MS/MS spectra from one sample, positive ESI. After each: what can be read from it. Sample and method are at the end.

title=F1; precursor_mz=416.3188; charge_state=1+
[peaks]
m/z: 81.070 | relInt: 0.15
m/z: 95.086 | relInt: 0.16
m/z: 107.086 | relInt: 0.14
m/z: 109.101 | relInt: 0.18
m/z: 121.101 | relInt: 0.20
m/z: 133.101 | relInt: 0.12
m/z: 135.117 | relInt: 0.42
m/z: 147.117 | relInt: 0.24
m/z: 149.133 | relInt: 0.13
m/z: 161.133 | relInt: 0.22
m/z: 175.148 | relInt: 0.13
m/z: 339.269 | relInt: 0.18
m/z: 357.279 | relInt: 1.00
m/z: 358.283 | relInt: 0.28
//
Composition C26H42NO3+; not identified further. Eluted at 4.7 min.
Annotated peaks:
- 357.279 C24H37O2+ (C2H5NO lost)
- 339.269 C24H35O+ (C2H7NO2 lost)
- 175.148 C13H19+
- 161.133 C12H17+
- 149.133 C11H17+
- 147.117 C11H15+
- 135.117 C10H15+
- 133.101 C10H13+
- 121.101 C9H13+
- 109.101 C8H13+
- 107.086 C8H11+
- 95.086 C7H11+
- 81.070 C6H9+

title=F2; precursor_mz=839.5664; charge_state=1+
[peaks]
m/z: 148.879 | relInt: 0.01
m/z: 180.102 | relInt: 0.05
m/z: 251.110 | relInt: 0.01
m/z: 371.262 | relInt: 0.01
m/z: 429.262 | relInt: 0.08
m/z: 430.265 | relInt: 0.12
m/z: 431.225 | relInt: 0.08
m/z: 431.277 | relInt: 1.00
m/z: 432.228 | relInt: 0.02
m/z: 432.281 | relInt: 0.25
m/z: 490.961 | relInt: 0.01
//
Composition C48H80NaO10+; not identified further. Eluted at 4.1 min.
Annotated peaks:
- 431.277 C24H40NaO5+

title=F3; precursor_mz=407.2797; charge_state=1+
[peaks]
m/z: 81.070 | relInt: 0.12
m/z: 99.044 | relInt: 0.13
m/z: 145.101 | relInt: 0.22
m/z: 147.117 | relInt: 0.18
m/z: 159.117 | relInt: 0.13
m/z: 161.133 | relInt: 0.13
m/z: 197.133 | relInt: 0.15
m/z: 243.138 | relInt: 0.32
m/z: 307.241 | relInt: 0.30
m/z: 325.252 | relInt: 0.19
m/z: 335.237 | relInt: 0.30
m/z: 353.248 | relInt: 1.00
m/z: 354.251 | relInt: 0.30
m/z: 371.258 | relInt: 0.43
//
[M+H]+ of C24H38O5. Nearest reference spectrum 3-alpha-7-beta-12-keto, CC(CCC(=O)O)C1CCC2C3C(O)CC4CC(O)CCC4(C)C3CC(=O)C12C; the fit is partial, so an isomer is as likely. Eluted at 3.5 min.
Annotated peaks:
- 371.258 C24H35O3+ (2 H2O lost)
- 353.248 C24H33O2+ (3 H2O lost)
- 335.237 C24H31O+ (H8O4 lost)
- 325.252 C23H33O+ (CH6O4 lost)
- 307.241 C23H31+
- 197.133 C15H17+
- 161.133 C12H17+
- 159.117 C12H15+
- 147.117 C11H15+
- 145.101 C11H13+
- 81.070 C6H9+

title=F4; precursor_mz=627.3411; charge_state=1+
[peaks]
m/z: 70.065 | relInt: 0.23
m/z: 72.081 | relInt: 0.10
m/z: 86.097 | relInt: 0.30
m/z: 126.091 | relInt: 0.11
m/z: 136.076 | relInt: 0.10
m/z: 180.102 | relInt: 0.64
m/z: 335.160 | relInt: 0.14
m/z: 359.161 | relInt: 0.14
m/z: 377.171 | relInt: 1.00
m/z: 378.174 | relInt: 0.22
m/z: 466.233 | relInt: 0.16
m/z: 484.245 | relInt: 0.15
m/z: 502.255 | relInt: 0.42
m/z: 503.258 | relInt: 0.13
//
Ion C33H47N4O8+, likely [M+H]+ of C33H46N4O8; structure open. Eluted at 3.5 min.
Annotated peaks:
- 502.255 C26H36N3O7+
- 484.245 C26H34N3O6+
- 466.233 C26H32N3O5+
- 377.171 C19H25N2O6+
- 359.161 C19H23N2O5+
- 335.160 C17H23N2O5+
- 180.102 C10H14NO2+
- 136.076 C8H10NO+
- 126.091 C7H12NO+
- 86.097 C5H12N+
- 72.081 C4H10N+
- 70.065 C4H8N+

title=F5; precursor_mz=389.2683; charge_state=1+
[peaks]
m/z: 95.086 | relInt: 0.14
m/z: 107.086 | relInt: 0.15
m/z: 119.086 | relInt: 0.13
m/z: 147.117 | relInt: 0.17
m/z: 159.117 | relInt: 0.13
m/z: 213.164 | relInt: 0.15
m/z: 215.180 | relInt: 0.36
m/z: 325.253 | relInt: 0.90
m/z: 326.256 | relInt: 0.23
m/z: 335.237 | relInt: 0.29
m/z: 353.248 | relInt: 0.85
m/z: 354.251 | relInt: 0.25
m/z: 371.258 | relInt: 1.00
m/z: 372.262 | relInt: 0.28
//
Composition C24H37O4+; not identified further. Likely class: Steroids and steroid derivatives. Eluted at 4.7 min.
Annotated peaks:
- 371.258 C24H35O3+ (H2O lost)
- 353.248 C24H33O2+ (2 H2O lost)
- 335.237 C24H31O+ (3 H2O lost)
- 325.253 C23H33O+ (CH2O2 + H2O lost)
- 215.180 C16H23+
- 213.164 C16H21+
- 159.117 C12H15+
- 147.117 C11H15+
- 119.086 C9H11+
- 107.086 C8H11+
- 95.086 C7H11+

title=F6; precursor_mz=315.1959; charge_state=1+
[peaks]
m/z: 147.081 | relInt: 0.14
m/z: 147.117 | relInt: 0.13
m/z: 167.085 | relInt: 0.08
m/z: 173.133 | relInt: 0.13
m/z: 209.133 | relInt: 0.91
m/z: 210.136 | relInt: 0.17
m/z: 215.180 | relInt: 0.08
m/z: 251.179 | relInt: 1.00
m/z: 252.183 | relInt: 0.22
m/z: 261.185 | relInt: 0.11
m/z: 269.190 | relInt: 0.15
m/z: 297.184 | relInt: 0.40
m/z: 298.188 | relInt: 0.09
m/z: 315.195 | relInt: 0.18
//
Composition C20H27O3+; not identified further. Eluted at 3.5 min.
Annotated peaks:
- 315.195 precursor
- 297.184 C20H25O2+ (H2O lost)
- 269.190 C19H25O+ (CH2O2 lost)
- 261.185 C17H25O2+ (C3H2O lost)
- 251.179 C19H23+ (CH2O2 + H2O lost)
- 215.180 C16H23+
- 209.133 C16H17+
- 173.133 C13H17+
- 167.085 C13H11+
- 147.117 C11H15+
- 147.081 C10H11O+

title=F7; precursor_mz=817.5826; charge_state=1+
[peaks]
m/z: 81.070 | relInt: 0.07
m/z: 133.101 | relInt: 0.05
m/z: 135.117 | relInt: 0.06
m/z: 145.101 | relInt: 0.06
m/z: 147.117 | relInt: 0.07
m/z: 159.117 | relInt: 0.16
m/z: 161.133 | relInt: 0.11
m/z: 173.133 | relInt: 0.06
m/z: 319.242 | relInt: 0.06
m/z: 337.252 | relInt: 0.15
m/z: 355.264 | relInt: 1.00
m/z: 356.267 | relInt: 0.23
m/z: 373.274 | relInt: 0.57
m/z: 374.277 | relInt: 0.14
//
Composition C48H81O10+; not identified further. Eluted at 3.9 min.
Structure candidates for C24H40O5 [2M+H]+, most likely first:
- Muricholic acid, CC(CCC(=O)O)C1CCC2C3C(O)C(O)C4CC(O)CCC4(C)C3CCC12C: 30%
- not listed: 70%
Annotated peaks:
- 373.274 C24H37O3+
- 355.264 C24H35O2+
- 337.252 C24H33O+
- 319.242 C24H31+
- 173.133 C13H17+
- 161.133 C12H17+
- 159.117 C12H15+
- 147.117 C11H15+
- 145.101 C11H13+
- 135.117 C10H15+
- 133.101 C10H13+
- 81.070 C6H9+

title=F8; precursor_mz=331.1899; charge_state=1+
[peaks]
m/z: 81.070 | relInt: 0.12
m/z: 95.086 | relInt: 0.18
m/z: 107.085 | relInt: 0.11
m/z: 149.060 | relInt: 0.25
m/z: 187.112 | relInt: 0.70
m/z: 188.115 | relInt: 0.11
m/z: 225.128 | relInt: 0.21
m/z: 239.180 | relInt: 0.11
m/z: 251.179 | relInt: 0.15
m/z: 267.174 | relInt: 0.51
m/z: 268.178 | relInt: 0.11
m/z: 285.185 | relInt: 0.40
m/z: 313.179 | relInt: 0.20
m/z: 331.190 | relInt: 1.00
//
Composition C20H27O4+; not identified further. Eluted at 4.2 min.
Annotated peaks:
- 331.190 precursor
- 313.179 C20H25O3+ (H2O lost)
- 285.185 C19H25O2+ (CH2O2 lost)
- 267.174 C19H23O+ (CH2O2 + H2O lost)
- 251.179 C19H23+ (CH4O4 lost)
- 239.180 C18H23+ (C2H4O4 lost)
- 225.128 C16H17O+
- 187.112 C13H15O+
- 149.060 C9H9O2+
- 107.085 C8H11+
- 95.086 C7H11+
- 81.070 C6H9+

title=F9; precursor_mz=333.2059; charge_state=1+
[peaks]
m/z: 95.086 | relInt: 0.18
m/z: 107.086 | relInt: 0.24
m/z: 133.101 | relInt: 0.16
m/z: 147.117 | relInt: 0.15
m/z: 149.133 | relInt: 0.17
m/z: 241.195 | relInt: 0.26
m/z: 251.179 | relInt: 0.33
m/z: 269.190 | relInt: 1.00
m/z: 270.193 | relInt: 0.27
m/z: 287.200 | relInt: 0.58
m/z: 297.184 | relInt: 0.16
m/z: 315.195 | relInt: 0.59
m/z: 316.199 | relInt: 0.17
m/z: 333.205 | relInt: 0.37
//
Ion C20H29O4+, likely [M+H]+ of C20H28O4; structure open. Eluted at 3.8 min.
Annotated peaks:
- 333.205 precursor
- 315.195 C20H27O3+ (H2O lost)
- 297.184 C20H25O2+ (2 H2O lost)
- 287.200 C19H27O2+ (CH2O2 lost)
- 269.190 C19H25O+ (CH2O2 + H2O lost)
- 251.179 C19H23+ (CH6O4 lost)
- 241.195 C18H25+ (C2H4O4 lost)
- 149.133 C11H17+
- 147.117 C11H15+
- 133.101 C10H13+
- 107.086 C8H11+
- 95.086 C7H11+

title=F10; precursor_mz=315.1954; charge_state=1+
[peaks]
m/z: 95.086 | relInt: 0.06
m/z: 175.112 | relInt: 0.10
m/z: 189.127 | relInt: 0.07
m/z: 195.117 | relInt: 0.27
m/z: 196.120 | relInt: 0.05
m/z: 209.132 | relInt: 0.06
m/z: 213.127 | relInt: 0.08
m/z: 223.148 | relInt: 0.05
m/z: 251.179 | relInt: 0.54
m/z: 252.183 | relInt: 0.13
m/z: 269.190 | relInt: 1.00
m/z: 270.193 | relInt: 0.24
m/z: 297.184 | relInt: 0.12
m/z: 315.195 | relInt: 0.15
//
Composition C20H27O3+; not identified further. Eluted at 4.0 min.
Annotated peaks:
- 315.195 precursor
- 297.184 C20H25O2+ (H2O lost)
- 269.190 C19H25O+ (CH2O2 lost)
- 251.179 C19H23+ (CH2O2 + H2O lost)
- 223.148 C17H19+ (C3H8O3 lost)
- 213.127 C15H17O+
- 209.132 C16H17+
- 195.117 C15H15+
- 189.127 C13H17O+
- 175.112 C12H15O+
- 95.086 C7H11+

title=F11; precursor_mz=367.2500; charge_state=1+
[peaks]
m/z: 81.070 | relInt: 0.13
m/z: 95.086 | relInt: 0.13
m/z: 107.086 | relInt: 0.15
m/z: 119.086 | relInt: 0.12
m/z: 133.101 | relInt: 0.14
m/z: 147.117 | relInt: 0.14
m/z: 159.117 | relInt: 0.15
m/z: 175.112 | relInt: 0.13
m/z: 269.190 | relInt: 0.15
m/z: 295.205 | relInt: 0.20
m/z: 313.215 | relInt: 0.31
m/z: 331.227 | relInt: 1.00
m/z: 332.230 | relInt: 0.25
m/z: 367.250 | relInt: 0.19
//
Ion C21H35O5+, likely [M+H]+ of C21H34O5; structure open. Likely class: Steroids and steroid derivatives. Eluted at 3.5 min.
Structure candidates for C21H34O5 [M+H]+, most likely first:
- Cortolone, CC12CCC(O)CC1CCC1C2C(=O)CC2(C)C1CCC2(O)C(O)CO: 36%
- CC12CC(=O)C3C(CCC4C(O)C(O)CCC43C)C1CCC2C(O)CO (in silico): 3%
- not listed: 61%
Annotated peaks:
- 367.250 precursor
- 331.227 C21H31O3+ (2 H2O lost)
- 313.215 C21H29O2+ (3 H2O lost)
- 295.205 C21H27O+ (H8O4 lost)
- 269.190 C19H25O+ (C2H10O4 lost)
- 175.112 C12H15O+
- 159.117 C12H15+
- 147.117 C11H15+
- 133.101 C10H13+
- 119.086 C9H11+
- 107.086 C8H11+
- 95.086 C7H11+
- 81.070 C6H9+

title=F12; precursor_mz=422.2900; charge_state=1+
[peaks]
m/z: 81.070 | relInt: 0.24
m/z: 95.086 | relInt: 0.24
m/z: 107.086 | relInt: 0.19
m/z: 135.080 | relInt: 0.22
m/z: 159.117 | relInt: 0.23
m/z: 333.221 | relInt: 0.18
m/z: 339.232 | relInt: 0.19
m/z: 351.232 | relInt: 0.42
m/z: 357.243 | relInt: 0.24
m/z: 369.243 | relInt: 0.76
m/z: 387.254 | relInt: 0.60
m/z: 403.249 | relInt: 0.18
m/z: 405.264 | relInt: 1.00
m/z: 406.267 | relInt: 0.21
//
Ion C24H40NO5+, likely [M+NH4]+ of C24H36O5; structure open. Eluted at 3.9 min.
Annotated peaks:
- 405.264 C24H37O5+ (NH3 lost)
- 387.254 C24H35O4+ (H2O + NH3 lost)
- 369.243 C24H33O3+ (2 H2O + NH3 lost)
- 357.243 C23H33O3+ (CH7NO2 lost)
- 351.232 C24H31O2+ (H9NO3 lost)
- 339.232 C23H31O2+ (CH9NO3 lost)
- 333.221 C24H29O+ (H11NO4 lost)
- 159.117 C12H15+
- 135.080 C9H11O+
- 107.086 C8H11+
- 95.086 C7H11+
- 81.070 C6H9+

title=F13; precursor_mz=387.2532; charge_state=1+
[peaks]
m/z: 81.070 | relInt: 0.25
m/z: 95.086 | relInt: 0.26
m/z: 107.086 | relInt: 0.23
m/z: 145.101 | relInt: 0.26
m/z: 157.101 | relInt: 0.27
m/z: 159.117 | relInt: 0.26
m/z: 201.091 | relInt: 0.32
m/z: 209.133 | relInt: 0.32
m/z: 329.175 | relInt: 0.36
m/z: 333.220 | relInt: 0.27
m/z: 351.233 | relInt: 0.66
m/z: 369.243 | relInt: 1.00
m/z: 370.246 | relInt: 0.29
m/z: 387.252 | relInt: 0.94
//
Composition C24H35O4+; not identified further. Eluted at 3.4 min.
Annotated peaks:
- 387.252 precursor
- 369.243 C24H33O3+ (H2O lost)
- 351.233 C24H31O2+ (2 H2O lost)
- 333.220 C24H29O+ (3 H2O lost)
- 329.175 C20H25O4+ (C4H10 lost)
- 209.133 C16H17+
- 201.091 C13H13O2+
- 159.117 C12H15+
- 157.101 C12H13+
- 145.101 C11H13+
- 107.086 C8H11+
- 95.086 C7H11+
- 81.070 C6H9+

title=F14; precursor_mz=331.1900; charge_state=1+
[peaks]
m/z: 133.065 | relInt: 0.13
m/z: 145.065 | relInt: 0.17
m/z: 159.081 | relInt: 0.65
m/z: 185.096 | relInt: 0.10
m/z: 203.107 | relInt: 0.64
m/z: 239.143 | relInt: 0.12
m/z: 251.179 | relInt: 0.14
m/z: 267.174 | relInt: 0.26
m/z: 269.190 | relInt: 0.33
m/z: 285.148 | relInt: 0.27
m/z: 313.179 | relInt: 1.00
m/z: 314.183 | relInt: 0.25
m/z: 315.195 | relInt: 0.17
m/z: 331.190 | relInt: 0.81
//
Composition C20H27O4+; not identified further. Eluted at 4.0 min.
Annotated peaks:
- 331.190 precursor
- 313.179 C20H25O3+ (H2O lost)
- 285.148 C18H21O3+ (C2H6O lost)
- 269.190 C19H25O+ (CH2O3 lost)
- 267.174 C19H23O+ (CH2O2 + H2O lost)
- 251.179 C19H23+ (CH4O4 lost)
- 239.143 C17H19O+ (C3H8O3 lost)
- 203.107 C13H15O2+
- 185.096 C13H13O+
- 159.081 C11H11O+
- 145.065 C10H9O+
- 133.065 C9H9O+

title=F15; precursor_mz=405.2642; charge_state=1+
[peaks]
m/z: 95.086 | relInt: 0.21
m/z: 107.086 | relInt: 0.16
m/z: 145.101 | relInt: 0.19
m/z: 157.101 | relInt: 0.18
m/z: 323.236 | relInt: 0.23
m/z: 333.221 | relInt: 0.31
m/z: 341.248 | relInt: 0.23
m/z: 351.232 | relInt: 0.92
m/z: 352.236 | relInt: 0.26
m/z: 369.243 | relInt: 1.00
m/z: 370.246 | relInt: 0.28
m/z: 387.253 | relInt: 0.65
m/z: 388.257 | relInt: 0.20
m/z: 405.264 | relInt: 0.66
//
Ion C24H37O5+, likely [M+H]+ of C24H36O5; structure open. Eluted at 3.8 min.
Structure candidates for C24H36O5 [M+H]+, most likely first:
- 12alpha-hydroxy-3,7-diketocholanic acid, CC(CCC(=O)O)C1CCC2C3C(=O)CC4CC(=O)CCC4(C)C3CC(O)C12C: 15%
- 3alpha,12alpha-Dihydroxy-6-oxo-5beta-chol-7-en-24-oic Acid, CC(CCC(=O)O)C1CCC2C3=CC(=O)C4CC(O)CCC4(C)C3CC(O)C21C: 9%
- 6,7-diketolithocholic acid, CC(CCC(=O)O)C1CCC2C3C(=O)C(=O)C4CC(O)CCC4(C)C3CCC12C: 4%
- 3alpha-Hydroxy-1,7-dioxo-5beta-cholan-24-oic Acid, CC(CCC(=O)O)C1CCC2C3C(=O)CC4CC(O)CC(=O)C4(C)C3CCC12C: 4%
- 2beta,3beta-Dihydroxy-6-oxo-5alpha-chol-7-en-24-oic acid, CC(CCC(=O)O)C1CCC2C3=CC(=O)C4CC(O)C(O)CC4(C)C3CCC21C: 3%
- not listed: 65%
Annotated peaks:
- 405.264 precursor
- 387.253 C24H35O4+ (H2O lost)
- 369.243 C24H33O3+ (2 H2O lost)
- 351.232 C24H31O2+ (3 H2O lost)
- 341.248 C23H33O2+ (CH2O2 + H2O lost)
- 333.221 C24H29O+ (H8O4 lost)
- 323.236 C23H31O+ (CH6O4 lost)
- 157.101 C12H13+
- 145.101 C11H13+
- 107.086 C8H11+
- 95.086 C7H11+

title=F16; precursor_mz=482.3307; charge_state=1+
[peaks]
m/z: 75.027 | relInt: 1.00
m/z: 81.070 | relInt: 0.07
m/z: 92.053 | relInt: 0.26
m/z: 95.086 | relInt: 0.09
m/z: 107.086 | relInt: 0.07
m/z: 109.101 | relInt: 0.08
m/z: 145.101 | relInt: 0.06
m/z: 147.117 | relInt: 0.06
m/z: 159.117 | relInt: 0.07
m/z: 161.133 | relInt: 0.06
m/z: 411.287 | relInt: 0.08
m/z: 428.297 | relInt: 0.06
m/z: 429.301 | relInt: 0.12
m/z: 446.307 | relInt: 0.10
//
Ion C27H48NO4S+, likely [M+H]+ of C27H47NO4S; structure open. Eluted at 4.1 min.
Structure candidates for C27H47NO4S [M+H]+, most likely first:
- CSCCNC(=O)CCC(C)C1CCC2C3C(O)CC4CC(O)CCC4(C)C3CC(O)C12C: 45%
- CSCCNC(=O)CCC(C)C1CCC2C3C(O)C(O)C4CC(O)CCC4(C)C3CCC12C: 14%
- CSCCNC(=O)CCC(C)C1C(O)CC2C3C(O)CC4CC(O)CCC4(C)C3CCC21C (in silico): 3%
- not listed: 38%
Annotated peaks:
- 446.307 C27H44NO2S+ (2 H2O lost)
- 429.301 C24H45O4S+ (C3H3N lost)
- 428.297 C27H42NOS+ (3 H2O lost)
- 161.133 C12H17+
- 159.117 C12H15+
- 147.117 C11H15+
- 145.101 C11H13+
- 109.101 C8H13+
- 107.086 C8H11+
- 95.086 C7H11+
- 92.053 C3H10NS+
- 81.070 C6H9+
- 75.027 C3H7S+

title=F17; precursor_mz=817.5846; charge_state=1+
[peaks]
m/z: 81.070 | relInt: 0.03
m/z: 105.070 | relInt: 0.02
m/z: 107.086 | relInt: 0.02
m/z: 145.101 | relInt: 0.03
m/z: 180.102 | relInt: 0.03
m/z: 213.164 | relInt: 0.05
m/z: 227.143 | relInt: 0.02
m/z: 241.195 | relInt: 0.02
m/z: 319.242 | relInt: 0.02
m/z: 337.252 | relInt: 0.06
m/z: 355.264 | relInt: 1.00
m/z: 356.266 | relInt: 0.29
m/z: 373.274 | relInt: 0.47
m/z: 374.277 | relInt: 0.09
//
Composition C48H81O10+; not identified further. Eluted at 4.3 min.
Structure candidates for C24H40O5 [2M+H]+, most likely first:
- cholic acid, CC(CCC(=O)O)C1CCC2C3C(O)CC4CC(O)CCC4(C)C3CC(O)C12C: 30%
- not listed: 70%
Annotated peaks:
- 373.274 C24H37O3+
- 355.264 C24H35O2+
- 337.252 C24H33O+
- 213.164 C16H21+

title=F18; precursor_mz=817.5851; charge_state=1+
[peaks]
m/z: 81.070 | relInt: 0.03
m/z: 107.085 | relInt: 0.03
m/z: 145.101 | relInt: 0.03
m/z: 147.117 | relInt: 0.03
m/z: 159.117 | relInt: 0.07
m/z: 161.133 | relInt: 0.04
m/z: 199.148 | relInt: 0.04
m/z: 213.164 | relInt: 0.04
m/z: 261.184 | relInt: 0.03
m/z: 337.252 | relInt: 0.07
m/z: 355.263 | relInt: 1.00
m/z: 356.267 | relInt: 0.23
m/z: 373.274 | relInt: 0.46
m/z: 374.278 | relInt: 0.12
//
Composition C48H81O10+; not identified further. Eluted at 4.1 min.
Structure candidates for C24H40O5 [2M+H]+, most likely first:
- cholic acid, CC(CCC(=O)O)C1CCC2C3C(O)CC4CC(O)CCC4(C)C3CC(O)C12C: 30%
- not listed: 70%
Annotated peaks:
- 373.274 C24H37O3+
- 355.263 C24H35O2+
- 337.252 C24H33O+
- 213.164 C16H21+
- 199.148 C15H19+
- 159.117 C12H15+

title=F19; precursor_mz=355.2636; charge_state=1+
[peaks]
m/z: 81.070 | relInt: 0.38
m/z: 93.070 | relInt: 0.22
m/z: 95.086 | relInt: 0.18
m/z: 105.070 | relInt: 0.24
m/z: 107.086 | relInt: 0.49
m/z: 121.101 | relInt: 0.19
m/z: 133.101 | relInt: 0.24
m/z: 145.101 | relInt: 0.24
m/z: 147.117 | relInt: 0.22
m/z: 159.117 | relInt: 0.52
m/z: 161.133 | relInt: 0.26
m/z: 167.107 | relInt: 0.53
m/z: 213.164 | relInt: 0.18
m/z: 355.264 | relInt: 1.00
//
Composition C24H35O2+; not identified further. Eluted at 3.5 min.
Annotated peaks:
- 355.264 precursor
- 213.164 C16H21+
- 167.107 C10H15O2+
- 161.133 C12H17+
- 159.117 C12H15+
- 147.117 C11H15+
- 145.101 C11H13+
- 133.101 C10H13+
- 121.101 C9H13+
- 107.086 C8H11+
- 105.070 C8H9+
- 95.086 C7H11+
- 93.070 C7H9+
- 81.070 C6H9+

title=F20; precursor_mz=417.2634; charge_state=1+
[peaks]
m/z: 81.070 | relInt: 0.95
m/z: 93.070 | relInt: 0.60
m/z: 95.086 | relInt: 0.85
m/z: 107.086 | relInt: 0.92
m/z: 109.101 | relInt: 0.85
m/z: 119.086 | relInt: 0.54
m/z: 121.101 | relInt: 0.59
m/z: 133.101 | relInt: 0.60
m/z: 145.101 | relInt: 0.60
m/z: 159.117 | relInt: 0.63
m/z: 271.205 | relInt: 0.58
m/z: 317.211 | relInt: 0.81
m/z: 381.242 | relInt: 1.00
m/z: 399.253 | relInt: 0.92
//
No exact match. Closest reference: Gitoxigenin, CC12CCC(O)CC1CCC1C2CCC2(C)C(C3=CC(=O)OC3)C(O)CC12O ([M+H-H2O]+ 373.2373), shifted by +44.0262 (+C2H4O). Ion formula C25H37O5+. The formula is firmer than the structure. Eluted at 3.6 min.
Annotated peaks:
- 399.253 C25H35O4+ (H2O lost)
- 381.242 C25H33O3+ (2 H2O lost)
- 159.117 C12H15+
- 145.101 C11H13+
- 133.101 C10H13+
- 121.101 C9H13+
- 119.086 C9H11+
- 109.101 C8H13+
- 107.086 C8H11+
- 95.086 C7H11+
- 93.070 C7H9+
- 81.070 C6H9+

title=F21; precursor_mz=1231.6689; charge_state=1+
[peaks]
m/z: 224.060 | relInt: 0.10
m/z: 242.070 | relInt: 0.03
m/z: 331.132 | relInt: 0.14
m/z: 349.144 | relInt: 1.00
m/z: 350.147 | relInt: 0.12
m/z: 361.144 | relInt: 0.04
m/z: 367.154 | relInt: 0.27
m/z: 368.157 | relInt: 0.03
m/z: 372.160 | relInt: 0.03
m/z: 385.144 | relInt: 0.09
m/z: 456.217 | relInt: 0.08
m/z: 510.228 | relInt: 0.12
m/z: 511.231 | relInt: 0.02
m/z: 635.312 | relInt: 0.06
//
Unassigned. Eluted at 4.5 min.

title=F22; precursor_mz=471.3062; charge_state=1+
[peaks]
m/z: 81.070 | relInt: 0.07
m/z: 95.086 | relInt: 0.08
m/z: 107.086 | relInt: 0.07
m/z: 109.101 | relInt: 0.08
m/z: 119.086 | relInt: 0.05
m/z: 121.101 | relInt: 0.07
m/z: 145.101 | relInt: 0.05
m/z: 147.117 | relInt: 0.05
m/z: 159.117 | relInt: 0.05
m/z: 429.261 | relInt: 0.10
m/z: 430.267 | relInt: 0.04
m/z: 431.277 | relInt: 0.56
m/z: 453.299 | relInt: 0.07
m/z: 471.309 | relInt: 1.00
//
Ion C27H44NaO5+, likely [M+Na]+ of C27H44O5; structure open. Eluted at 4.3 min.
Annotated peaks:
- 471.309 precursor
- 453.299 C27H42NaO4+ (H2O lost)
- 431.277 C24H40NaO5+ (C3H4 lost)
- 429.261 C24H38NaO5+ (C3H6 lost)
- 159.117 C12H15+
- 147.117 C11H15+
- 145.101 C11H13+
- 121.101 C9H13+
- 119.086 C9H11+
- 109.101 C8H13+
- 107.086 C8H11+
- 95.086 C7H11+
- 81.070 C6H9+

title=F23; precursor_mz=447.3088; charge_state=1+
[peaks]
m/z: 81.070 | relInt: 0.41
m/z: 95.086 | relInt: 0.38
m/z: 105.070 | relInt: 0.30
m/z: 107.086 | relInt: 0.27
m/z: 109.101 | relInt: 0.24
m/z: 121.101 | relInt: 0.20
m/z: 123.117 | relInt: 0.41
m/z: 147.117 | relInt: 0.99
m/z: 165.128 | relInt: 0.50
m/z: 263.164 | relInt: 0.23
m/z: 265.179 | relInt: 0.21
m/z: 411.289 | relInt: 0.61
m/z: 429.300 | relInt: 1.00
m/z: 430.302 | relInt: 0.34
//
Composition C27H43O5+; not identified further. Eluted at 4.0 min.
Annotated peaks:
- 429.300 C27H41O4+ (H2O lost)
- 411.289 C27H39O3+ (2 H2O lost)
- 265.179 C16H25O3+
- 263.164 C16H23O3+
- 165.128 C11H17O+
- 147.117 C11H15+
- 123.117 C9H15+
- 121.101 C9H13+
- 109.101 C8H13+
- 107.086 C8H11+
- 105.070 C8H9+
- 95.086 C7H11+
- 81.070 C6H9+

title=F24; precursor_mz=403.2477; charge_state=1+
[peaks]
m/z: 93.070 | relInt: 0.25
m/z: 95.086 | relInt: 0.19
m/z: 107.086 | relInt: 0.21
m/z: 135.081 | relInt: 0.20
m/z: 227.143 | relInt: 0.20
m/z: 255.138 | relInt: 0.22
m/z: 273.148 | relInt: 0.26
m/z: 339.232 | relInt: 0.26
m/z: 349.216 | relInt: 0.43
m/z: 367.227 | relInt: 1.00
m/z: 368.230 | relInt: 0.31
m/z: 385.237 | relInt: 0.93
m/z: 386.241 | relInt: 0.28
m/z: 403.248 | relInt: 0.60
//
Composition C24H35O5+; not identified further. Likely class: Steroids and steroid derivatives. Eluted at 3.4 min.
Annotated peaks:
- 403.248 precursor
- 385.237 C24H33O4+ (H2O lost)
- 367.227 C24H31O3+ (2 H2O lost)
- 349.216 C24H29O2+ (3 H2O lost)
- 339.232 C23H31O2+ (CH2O2 + H2O lost)
- 273.148 C17H21O3+
- 255.138 C17H19O2+
- 227.143 C16H19O+
- 135.081 C9H11O+
- 107.086 C8H11+
- 95.086 C7H11+
- 93.070 C7H9+

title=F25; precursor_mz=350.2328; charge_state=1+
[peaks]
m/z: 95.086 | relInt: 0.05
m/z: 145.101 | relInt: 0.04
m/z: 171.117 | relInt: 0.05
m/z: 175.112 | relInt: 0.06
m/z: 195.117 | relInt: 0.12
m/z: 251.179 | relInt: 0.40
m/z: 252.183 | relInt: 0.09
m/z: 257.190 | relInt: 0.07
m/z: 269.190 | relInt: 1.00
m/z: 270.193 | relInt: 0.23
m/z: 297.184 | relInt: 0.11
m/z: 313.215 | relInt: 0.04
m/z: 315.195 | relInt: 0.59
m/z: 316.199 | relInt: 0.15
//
Ion C20H32NO4+, likely [M+NH4]+ of C20H28O4; structure open. Eluted at 3.8 min.
Annotated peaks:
- 315.195 C20H27O3+ (H2O + NH3 lost)
- 297.184 C20H25O2+ (2 H2O + NH3 lost)
- 269.190 C19H25O+ (CH7NO3 lost)
- 257.190 C18H25O+ (C2H7NO3 lost)
- 251.179 C19H23+ (CH9NO4 lost)
- 175.112 C12H15O+
- 171.117 C13H15+
- 145.101 C11H13+
- 95.086 C7H11+

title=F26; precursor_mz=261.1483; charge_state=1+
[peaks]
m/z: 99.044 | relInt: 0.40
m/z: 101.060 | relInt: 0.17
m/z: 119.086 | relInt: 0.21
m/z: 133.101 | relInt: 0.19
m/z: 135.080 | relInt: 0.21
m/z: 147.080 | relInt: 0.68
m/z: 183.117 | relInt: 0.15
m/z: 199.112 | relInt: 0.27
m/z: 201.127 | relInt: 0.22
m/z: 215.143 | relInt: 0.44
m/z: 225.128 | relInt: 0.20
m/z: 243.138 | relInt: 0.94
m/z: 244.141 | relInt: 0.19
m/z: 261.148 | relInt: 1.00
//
Composition C16H21O3+; not identified further. Eluted at 3.7 min.
Annotated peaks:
- 261.148 precursor
- 243.138 C16H19O2+ (H2O lost)
- 225.128 C16H17O+ (2 H2O lost)
- 215.143 C15H19O+ (CH2O2 lost)
- 201.127 C14H17O+ (C2H4O2 lost)
- 199.112 C14H15O+ (C2H6O2 lost)
- 183.117 C14H15+ (C2H6O3 lost)
- 147.080 C10H11O+
- 135.080 C9H11O+
- 133.101 C10H13+
- 119.086 C9H11+
- 101.060 C5H9O2+
- 99.044 C5H7O2+

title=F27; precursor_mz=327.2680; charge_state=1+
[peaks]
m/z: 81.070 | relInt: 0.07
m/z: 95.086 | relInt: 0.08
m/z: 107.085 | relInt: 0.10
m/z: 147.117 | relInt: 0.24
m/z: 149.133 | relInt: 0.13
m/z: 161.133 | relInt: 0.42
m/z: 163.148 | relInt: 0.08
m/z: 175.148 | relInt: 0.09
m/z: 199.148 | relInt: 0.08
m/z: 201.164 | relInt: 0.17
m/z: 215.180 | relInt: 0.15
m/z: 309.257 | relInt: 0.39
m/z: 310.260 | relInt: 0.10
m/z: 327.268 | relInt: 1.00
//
Composition C23H35O+; not identified further. Eluted at 4.5 min.
Annotated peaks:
- 327.268 precursor
- 309.257 C23H33+ (H2O lost)
- 215.180 C16H23+
- 201.164 C15H21+
- 199.148 C15H19+
- 175.148 C13H19+
- 163.148 C12H19+
- 161.133 C12H17+
- 149.133 C11H17+
- 147.117 C11H15+
- 107.085 C8H11+
- 95.086 C7H11+
- 81.070 C6H9+

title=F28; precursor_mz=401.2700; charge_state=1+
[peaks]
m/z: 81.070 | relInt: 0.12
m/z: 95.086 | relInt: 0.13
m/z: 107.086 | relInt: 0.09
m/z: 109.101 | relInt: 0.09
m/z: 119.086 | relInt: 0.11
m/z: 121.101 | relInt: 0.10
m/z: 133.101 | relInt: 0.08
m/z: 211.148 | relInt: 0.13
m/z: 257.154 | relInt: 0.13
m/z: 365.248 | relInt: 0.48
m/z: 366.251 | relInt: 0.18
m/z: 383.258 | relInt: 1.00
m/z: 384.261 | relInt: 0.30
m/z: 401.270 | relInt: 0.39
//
Composition C25H37O4+; not identified further. Eluted at 4.4 min.
Annotated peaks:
- 401.270 precursor
- 383.258 C25H35O3+ (H2O lost)
- 365.248 C25H33O2+ (2 H2O lost)
- 257.154 C17H21O2+
- 211.148 C16H19+
- 133.101 C10H13+
- 121.101 C9H13+
- 119.086 C9H11+
- 109.101 C8H13+
- 107.086 C8H11+
- 95.086 C7H11+
- 81.070 C6H9+

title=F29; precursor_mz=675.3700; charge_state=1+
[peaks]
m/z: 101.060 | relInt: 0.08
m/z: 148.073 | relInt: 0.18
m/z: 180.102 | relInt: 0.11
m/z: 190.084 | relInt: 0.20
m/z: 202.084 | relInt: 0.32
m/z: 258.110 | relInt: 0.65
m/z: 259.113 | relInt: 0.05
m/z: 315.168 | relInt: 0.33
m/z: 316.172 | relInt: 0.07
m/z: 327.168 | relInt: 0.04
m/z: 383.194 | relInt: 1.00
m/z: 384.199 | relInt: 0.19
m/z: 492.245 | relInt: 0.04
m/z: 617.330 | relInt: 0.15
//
No annotation. Eluted at 4.3 min.

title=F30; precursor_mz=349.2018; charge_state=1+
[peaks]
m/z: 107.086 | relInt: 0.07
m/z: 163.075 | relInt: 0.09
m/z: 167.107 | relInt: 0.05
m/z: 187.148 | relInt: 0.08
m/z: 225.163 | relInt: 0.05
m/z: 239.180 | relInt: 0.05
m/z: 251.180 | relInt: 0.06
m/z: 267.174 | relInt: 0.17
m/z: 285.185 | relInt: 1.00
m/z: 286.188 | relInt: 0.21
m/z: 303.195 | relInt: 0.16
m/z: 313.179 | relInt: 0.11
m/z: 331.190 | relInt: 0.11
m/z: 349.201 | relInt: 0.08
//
Composition C20H29O5+; not identified further. Eluted at 4.2 min.
Annotated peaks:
- 349.201 precursor
- 331.190 C20H27O4+ (H2O lost)
- 313.179 C20H25O3+ (2 H2O lost)
- 303.195 C19H27O3+ (CH2O2 lost)
- 285.185 C19H25O2+ (CH2O2 + H2O lost)
- 267.174 C19H23O+ (CH6O4 lost)
- 251.180 C19H23+ (CH6O5 lost)
- 239.180 C18H23+
- 225.163 C17H21+
- 187.148 C14H19+
- 167.107 C10H15O2+
- 163.075 C10H11O2+
- 107.086 C8H11+

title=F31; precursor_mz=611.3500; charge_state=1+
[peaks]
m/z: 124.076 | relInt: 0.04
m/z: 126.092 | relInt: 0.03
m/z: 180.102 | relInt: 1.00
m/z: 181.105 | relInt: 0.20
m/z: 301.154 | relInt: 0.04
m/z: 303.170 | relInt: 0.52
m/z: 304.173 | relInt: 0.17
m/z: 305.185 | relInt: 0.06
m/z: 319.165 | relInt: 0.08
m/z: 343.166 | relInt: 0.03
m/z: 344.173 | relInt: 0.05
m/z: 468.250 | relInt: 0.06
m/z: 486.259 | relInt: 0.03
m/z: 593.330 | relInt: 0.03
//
No confident match or formula. Eluted at 3.5 min.

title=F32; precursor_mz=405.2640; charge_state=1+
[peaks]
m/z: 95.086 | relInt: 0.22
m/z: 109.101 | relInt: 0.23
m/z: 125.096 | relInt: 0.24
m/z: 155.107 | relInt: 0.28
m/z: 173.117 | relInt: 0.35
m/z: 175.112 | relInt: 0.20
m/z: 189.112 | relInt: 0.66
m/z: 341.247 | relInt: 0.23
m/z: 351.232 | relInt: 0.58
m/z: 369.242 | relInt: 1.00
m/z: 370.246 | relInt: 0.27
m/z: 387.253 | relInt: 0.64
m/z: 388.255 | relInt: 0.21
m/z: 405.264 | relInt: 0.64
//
Composition C24H37O5+; not identified further. Likely class: Steroids and steroid derivatives. Eluted at 4.0 min.
Annotated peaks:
- 405.264 precursor
- 387.253 C24H35O4+ (H2O lost)
- 369.242 C24H33O3+ (2 H2O lost)
- 351.232 C24H31O2+ (3 H2O lost)
- 341.247 C23H33O2+ (CH2O2 + H2O lost)
- 189.112 C9H17O4+
- 175.112 C12H15O+
- 173.117 C9H17O3+
- 155.107 C9H15O2+
- 125.096 C8H13O+
- 109.101 C8H13+
- 95.086 C7H11+

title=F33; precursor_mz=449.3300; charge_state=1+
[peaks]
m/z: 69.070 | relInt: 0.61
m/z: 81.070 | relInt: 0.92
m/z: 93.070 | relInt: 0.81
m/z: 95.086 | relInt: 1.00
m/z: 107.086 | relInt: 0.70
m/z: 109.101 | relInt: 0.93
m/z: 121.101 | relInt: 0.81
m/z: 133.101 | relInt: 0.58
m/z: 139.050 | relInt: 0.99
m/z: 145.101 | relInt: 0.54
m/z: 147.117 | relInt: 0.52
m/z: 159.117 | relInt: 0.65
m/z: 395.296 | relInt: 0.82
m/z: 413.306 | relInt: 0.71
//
Composition C27H45O5+; not identified further. Eluted at 4.1 min.
Annotated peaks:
- 413.306 C27H41O3+ (2 H2O lost)
- 395.296 C27H39O2+ (3 H2O lost)
- 159.117 C12H15+
- 147.117 C11H15+
- 145.101 C11H13+
- 133.101 C10H13+
- 121.101 C9H13+
- 109.101 C8H13+
- 107.086 C8H11+
- 95.086 C7H11+
- 93.070 C7H9+
- 81.070 C6H9+
- 69.070 C5H9+

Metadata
Species: Rattus norvegicus
Acquired on: Q Exactive
Preparation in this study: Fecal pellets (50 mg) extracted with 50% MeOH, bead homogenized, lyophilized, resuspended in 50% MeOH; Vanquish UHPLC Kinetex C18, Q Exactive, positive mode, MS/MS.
Sample metadata: material: feces
Study: ONR RatStudy
Keywords: Sleep Deprivation
MassIVE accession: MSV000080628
